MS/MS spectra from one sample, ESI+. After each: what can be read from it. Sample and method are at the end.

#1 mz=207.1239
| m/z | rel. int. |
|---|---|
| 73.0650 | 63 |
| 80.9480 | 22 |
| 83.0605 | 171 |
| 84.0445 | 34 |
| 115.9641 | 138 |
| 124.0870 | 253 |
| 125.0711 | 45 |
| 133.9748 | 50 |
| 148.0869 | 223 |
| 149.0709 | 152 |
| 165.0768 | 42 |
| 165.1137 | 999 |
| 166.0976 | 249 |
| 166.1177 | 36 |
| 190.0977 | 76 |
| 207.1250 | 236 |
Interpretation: The ion is C10H15N4O+. Confidence 0.95. Retention time: 6.1 min.
Peak assignments: m/z 73.0650 C4H9O+; m/z 83.0605 C4H7N2+; m/z 124.0870 C6H10N3+; m/z 125.0711 C6H9N2O+; m/z 148.0869 C8H10N3+; m/z 149.0709 C8H9N2O+; m/z 165.0768 C7H9N4O+; m/z 165.1137 C8H13N4+; m/z 166.0976 C8H12N3O+; m/z 190.0977 C10H12N3O+; m/z 207.1250 C10H15N4O+ precursor

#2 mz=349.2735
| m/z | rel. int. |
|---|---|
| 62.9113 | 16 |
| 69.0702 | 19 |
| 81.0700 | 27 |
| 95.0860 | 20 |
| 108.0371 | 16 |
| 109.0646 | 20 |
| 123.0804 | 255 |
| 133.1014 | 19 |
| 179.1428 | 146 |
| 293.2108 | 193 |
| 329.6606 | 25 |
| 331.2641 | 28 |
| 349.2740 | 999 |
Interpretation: The ion is C22H37O3+. Confidence 0.99. Retention time: 6.1 min.
Peak assignments: m/z 69.0702 C5H9+; m/z 81.0700 C6H9+; m/z 95.0860 C7H11+; m/z 109.0646 C7H9O+; m/z 123.0804 C8H11O+; m/z 133.1014 C10H13+; m/z 179.1428 C12H19O+; m/z 293.2108 C18H29O3+; m/z 331.2641 C22H35O2+; m/z 349.2740 C22H37O3+ precursor

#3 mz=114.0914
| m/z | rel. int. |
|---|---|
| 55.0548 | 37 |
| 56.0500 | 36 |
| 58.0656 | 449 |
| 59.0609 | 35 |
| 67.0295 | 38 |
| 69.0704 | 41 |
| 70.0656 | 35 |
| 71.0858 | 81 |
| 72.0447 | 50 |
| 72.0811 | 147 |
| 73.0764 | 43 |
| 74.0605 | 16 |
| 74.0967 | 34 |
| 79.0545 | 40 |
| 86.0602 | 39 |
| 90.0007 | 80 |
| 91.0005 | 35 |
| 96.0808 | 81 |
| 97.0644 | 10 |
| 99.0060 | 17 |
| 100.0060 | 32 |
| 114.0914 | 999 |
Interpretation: The ion is C6H12NO+. Confidence 0.99. Retention time: 6.2 min.
Peak assignments: m/z 55.0548 C4H7+; m/z 56.0500 C3H6N+; m/z 58.0656 C3H8N+; m/z 69.0704 C5H9+; m/z 70.0656 C4H8N+; m/z 71.0858 C5H11+; m/z 72.0447 C3H6NO+; m/z 72.0811 C4H10N+; m/z 79.0545 C6H7+; m/z 86.0602 C4H8NO+; m/z 96.0808 C6H10N+; m/z 114.0914 C6H12NO+ precursor

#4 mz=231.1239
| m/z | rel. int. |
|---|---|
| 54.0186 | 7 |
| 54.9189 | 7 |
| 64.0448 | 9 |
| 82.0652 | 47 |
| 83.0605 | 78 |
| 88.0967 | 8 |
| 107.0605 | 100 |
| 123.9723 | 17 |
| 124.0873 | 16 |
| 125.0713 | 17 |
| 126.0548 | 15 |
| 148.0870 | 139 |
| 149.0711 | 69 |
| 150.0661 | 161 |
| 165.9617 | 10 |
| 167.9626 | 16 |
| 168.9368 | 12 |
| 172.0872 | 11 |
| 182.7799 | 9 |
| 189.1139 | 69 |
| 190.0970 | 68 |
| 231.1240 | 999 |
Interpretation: The ion is C12H15N4O+. Confidence 1.00. Retention time: 6.1 min.
Peak assignments: m/z 82.0652 C5H8N+; m/z 83.0605 C4H7N2+; m/z 107.0605 C6H7N2+; m/z 124.0873 C6H10N3+; m/z 125.0713 C6H9N2O+; m/z 148.0870 C8H10N3+; m/z 149.0711 C8H9N2O+; m/z 150.0661 C7H8N3O+; m/z 172.0872 C10H10N3+; m/z 189.1139 C10H13N4+; m/z 190.0970 C10H12N3O+; m/z 231.1240 C12H15N4O+ precursor

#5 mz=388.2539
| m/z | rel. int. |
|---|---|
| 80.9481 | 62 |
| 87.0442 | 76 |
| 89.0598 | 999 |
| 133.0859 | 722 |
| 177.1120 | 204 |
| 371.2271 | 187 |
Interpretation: Best structure, with high confidence: Octaethylene glycol, OCCOCCOCCOCCOCCOCCOCCOCCO (C16H34O9, [M+NH4]+). Confidence 0.90. Retention time: 6.0 min.
Structure candidates for C16H34O9 [M+NH4]+, most likely first: 0.90 Octaethylene glycol, OCCOCCOCCOCCOCCOCCOCCOCCO; 0.10 not listed
Peak assignments: m/z 87.0442 C4H7O2+; m/z 89.0598 C4H9O2+; m/z 133.0859 C6H13O3+; m/z 177.1120 C8H17O4+; m/z 371.2271 C16H35O9+

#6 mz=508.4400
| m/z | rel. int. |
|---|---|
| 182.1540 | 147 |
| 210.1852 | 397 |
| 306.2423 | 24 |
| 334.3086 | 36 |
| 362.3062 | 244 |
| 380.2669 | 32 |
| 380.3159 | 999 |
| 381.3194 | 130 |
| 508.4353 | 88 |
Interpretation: Unknown. Retention time: 6.0 min.

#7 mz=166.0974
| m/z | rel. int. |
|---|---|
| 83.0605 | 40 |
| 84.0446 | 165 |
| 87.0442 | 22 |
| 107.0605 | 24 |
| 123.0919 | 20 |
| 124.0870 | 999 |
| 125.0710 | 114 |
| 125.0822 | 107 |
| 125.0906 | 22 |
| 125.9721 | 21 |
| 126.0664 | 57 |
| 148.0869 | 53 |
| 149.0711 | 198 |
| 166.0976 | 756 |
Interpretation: The ion is C8H12N3O+. Confidence 1.00. Retention time: 6.2 min.
Peak assignments: m/z 83.0605 C4H7N2+; m/z 84.0446 C4H6NO+; m/z 124.0870 C6H10N3+; m/z 125.0710 C6H9N2O+; m/z 126.0664 C5H8N3O+; m/z 148.0869 C8H10N3+; m/z 149.0711 C8H9N2O+; m/z 166.0976 C8H12N3O+ precursor

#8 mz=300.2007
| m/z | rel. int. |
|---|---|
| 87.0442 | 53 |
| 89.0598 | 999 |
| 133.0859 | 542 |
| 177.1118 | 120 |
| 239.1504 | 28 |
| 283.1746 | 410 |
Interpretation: Best structure, with high confidence: Hexaethylene glycol, OCCOCCOCCOCCOCCOCCO (C12H26O7, [M+NH4]+). Confidence 0.95. Retention time: 6.0 min.
Structure candidates for C12H26O7 [M+NH4]+, most likely first: 0.95 Hexaethylene glycol, OCCOCCOCCOCCOCCOCCO; 0.05 not listed
Peak assignments: m/z 87.0442 C4H7O2+; m/z 89.0598 C4H9O2+; m/z 133.0859 C6H13O3+; m/z 283.1746 C12H27O7+

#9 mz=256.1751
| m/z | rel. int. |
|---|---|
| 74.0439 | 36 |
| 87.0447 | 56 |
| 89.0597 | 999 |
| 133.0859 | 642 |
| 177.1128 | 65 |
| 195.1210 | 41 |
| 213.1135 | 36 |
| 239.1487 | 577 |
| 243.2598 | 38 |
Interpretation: Best structure, with high confidence: pentaethylene glycol, OCCOCCOCCOCCOCCO (C10H22O6, [M+NH4]+). Confidence 0.91. Retention time: 6.2 min.
Structure candidates for C10H22O6 [M+NH4]+, most likely first: 0.91 pentaethylene glycol, OCCOCCOCCOCCOCCO; 0.09 not listed
Peak assignments: m/z 87.0447 C4H7O2+; m/z 89.0597 C4H9O2+; m/z 133.0859 C6H13O3+; m/z 177.1128 C8H17O4+; m/z 239.1487 C10H23O6+

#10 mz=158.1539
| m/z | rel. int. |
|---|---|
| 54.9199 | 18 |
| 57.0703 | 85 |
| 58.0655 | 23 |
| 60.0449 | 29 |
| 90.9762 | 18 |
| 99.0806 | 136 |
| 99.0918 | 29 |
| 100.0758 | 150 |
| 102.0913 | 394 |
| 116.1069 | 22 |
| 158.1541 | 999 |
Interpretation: Ion C9H20NO+, likely [M+H]+ of C9H19NO; structure open. Confidence 0.93. Retention time: 6.2 min.
Structure candidates for C9H19NO [M+H]+, most likely first: 0.08 N,N-dibutylformamide, CCCCN(C=O)CCCC; 0.05 N-heptylacetamide, CCCCCCCNC(C)=O; 0.05 3-methyl-N-propylpentanamide, CCCNC(=O)CC(C)CC; 0.82 not listed
Peak assignments: m/z 57.0703 C4H9+; m/z 58.0655 C3H8N+; m/z 60.0449 C2H6NO+; m/z 99.0806 C6H11O+; m/z 100.0758 C5H10NO+; m/z 102.0913 C5H12NO+; m/z 116.1069 C6H14NO+; m/z 158.1541 C9H20NO+ precursor

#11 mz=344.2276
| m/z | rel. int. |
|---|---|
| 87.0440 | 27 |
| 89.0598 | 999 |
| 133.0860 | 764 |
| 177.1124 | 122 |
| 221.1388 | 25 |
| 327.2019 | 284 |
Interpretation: Best structure, with high confidence: heptaethylene glycol, OCCOCCOCCOCCOCCOCCOCCO (C14H30O8, [M+NH4]+). Likely class: Organooxygen compounds. Confidence 0.96. Retention time: 6.1 min.
Structure candidates for C14H30O8 [M+NH4]+, most likely first: 0.96 heptaethylene glycol, OCCOCCOCCOCCOCCOCCOCCO; 0.04 not listed
Peak assignments: m/z 89.0598 C4H9O2+; m/z 133.0860 C6H13O3+; m/z 177.1124 C8H17O4+; m/z 327.2019 C14H31O8+

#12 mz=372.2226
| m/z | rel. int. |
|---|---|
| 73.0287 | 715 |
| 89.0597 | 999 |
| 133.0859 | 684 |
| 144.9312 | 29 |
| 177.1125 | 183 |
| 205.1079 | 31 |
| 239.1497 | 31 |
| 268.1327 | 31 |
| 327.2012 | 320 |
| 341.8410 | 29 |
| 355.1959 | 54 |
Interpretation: Ion C15H34NO9+, likely [M+NH4]+ of C15H30O9; structure open. Likely class: Carboxylic acids and derivatives. Confidence 0.99. Retention time: 6.1 min.
Structure candidates for C15H30O9 [M+NH4]+, most likely first: 0.22 O=COCCOCCOCCOCCOCCOCCOCCO (in silico); 0.05 O=C(O)CCOCCOCCOCCOCCOCCOCCO; 0.73 not listed
Peak assignments: m/z 73.0287 C3H5O2+; m/z 89.0597 C4H9O2+; m/z 133.0859 C6H13O3+; m/z 177.1125 C8H17O4+; m/z 327.2012 C14H31O8+; m/z 355.1959 C15H31O9+

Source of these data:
Source given for the study: environmental samples
Instrument: Q Exactive
Preparation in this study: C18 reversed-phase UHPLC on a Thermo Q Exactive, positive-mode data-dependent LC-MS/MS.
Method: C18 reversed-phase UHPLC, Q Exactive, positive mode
Data set: EMP 500 Metabolomics
